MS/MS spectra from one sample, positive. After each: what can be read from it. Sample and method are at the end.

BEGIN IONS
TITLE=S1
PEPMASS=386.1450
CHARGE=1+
57.070 6 C4H9+
62.060 60 C2H8NO+
73.028 4 C3H5O2+
84.081 4 C5H10N+
85.029 14 C4H5O2+
86.060 5 C4H8NO+
95.013 8 C5H3O2+
105.070 4
107.049 100 C7H7O+
113.023 4 C5H5O3+
121.028 5 C7H5O2+
121.065 4 C8H9O+
134.060 11 C8H8NO+
141.018 6 C6H5O4+
192.102 10 C11H14NO2+
196.112 5 C14H14N+
210.112 7 C11H16NO3+
300.069 9
END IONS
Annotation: Ion C17H24NO9+, likely [M+H]+ of C17H23NO9; structure open. Estimated probability 0.99. Collision energy 50.

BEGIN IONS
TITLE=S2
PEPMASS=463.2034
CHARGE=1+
86.096 65 C5H12N+
92.973 2
110.125 2
154.061 3
231.061 21 C8H11N2O6+
233.150 41 C10H21N2O4+
287.081 3
298.140 10 C13H20N3O5+
299.125 4
316.150 47 C13H22N3O6+
344.145 100 C14H22N3O7+
375.036 3
383.054 9
384.074 6
403.033 3
427.181 2
445.192 13
463.204 42 precursor
END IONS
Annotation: Ion C18H31N4O10+, likely [M+H]+ of C18H30N4O10; structure open. Likely class: Polypeptides. Estimated probability 0.96. Collision energy 15.

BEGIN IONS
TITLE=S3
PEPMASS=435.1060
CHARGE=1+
121.029 2 C7H5O2+
152.032 2 C5H7NNaO3+
158.044 13 C5H5N5Na+
178.050 1 C9H8NO3+
184.004 6
240.024 2
282.041 8 C10H13NNaO5S+
300.051 8 C10H15NNaO6S+
306.063 3 C10H13N5NaO3S+
320.138 1
351.046 1
352.030 1
360.046 3
378.009 1
378.057 1
393.095 1 C13H18N6NaO5S+ loss of C2H2O
415.072 3
435.106 100 precursor
END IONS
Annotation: Ion C15H20N6NaO6S+, likely [M+Na]+ of C15H20N6O6S; structure open. Estimated probability 0.99. Collision energy 20.
Candidates for C15H20N6O6S [M+Na]+, with the chance of each: CC(=O)NC(CSCC1OC(n2cnc3c(N)ncnc32)C(O)C1O)C(=O)O (in silico) (0.12) | something else (0.88)

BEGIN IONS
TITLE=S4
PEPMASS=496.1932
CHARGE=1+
144.081 20 C10H10N+
156.081 45 C11H10N+
183.092 39 C12H11N2+
184.076 11 C12H10NO+
185.056 8 C7H9N2O4+
210.091 7 C14H12NO+
212.071 12 C13H10NO2+
229.118 10 C10H17N2O4+
240.102 8 C15H14NO2+
258.113 35 C15H16NO3+
276.123 31 C15H18NO4+
294.134 32 C15H20NO5+
317.113 30 C16H17N2O5+
358.140 100 C18H20N3O5+
359.124 12 C18H19N2O6+
400.151 16 C20H22N3O6+ loss of C2H8O4
460.172 8 C22H26N3O8+ loss of 2 H2O
461.156 9 C22H25N2O9+ loss of H2O + NH3
END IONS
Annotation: Ion C22H30N3O10+, likely [M+H]+ of C22H29N3O10; structure open. Likely class: Carboxylic acids and derivatives. Estimated probability 0.96. Collision energy 30.

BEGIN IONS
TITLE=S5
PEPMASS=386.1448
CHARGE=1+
57.070 3
62.060 30 C2H8NO+
73.028 3
85.029 9 C4H5O2+
86.060 3
95.013 6 C5H3O2+
105.070 5 C8H9+
107.049 100 C7H7O+
108.044 5 C6H6NO+
113.023 3
121.065 4
134.060 6 C8H8NO+
150.091 3
164.070 5 C9H10NO2+
196.112 4
196.977 4
210.112 4
300.068 5
END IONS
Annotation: Ion C17H24NO9+, likely [M+H]+ of C17H23NO9; structure open. Likely class: Organooxygen compounds. Estimated probability 0.97. Collision energy 60.

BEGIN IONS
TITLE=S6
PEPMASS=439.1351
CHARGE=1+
68.050 6 C4H6N+
70.065 4
114.055 100 C5H8NO2+
132.045 12 C8H6NO+
134.060 4
150.055 3
164.071 4 C9H10NO2+
263.103 4
END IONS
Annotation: Level 4: C19H22N2O10 | [M+H]+. Collision energy 30.

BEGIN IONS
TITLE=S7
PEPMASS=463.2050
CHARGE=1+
67.007 4
78.972 2
86.097 100 C5H12N+
158.165 4 C8H20N3+
204.259 4
231.062 41 C8H11N2O6+
233.150 33 C10H21N2O4+
254.012 5
298.141 15 C13H20N3O5+
315.077 7
316.151 31 C13H22N3O6+
344.146 33 C14H22N3O7+
357.734 4
383.056 7
384.076 9
391.871 5
445.192 4
463.203 8 precursor
END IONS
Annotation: Ion C18H31N4O10+, likely [M+H]+ of C18H30N4O10; structure open. Likely class: Polypeptides. Estimated probability 0.96. Collision energy 20.

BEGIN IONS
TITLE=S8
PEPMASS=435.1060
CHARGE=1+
108.042 6 C4H7NNaO+
121.029 100 C7H5O2+
134.060 8 C8H8NO+
136.062 13 C5H6N5+
158.044 45 C5H5N5Na+
184.004 27
201.014 7
202.982 5
204.997 5
214.046 11 C7H8N3O5+
217.993 13
218.976 13
232.008 6
232.992 11
250.019 11
316.056 20 C7H13N6NaO5S+•
327.092 17
352.029 8
END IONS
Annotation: Ion C15H20N6NaO6S+, likely [M+Na]+ of C15H20N6O6S; structure open. Estimated probability 0.95. Collision energy 50.
Candidates for C15H20N6O6S [M+Na]+, with the chance of each: CC(=O)NC(CSCC1OC(n2cnc3c(N)ncnc32)C(O)C1O)C(=O)O (in silico) (0.10) | something else (0.90)

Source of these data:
Source given for the study: Homo sapiens
Study: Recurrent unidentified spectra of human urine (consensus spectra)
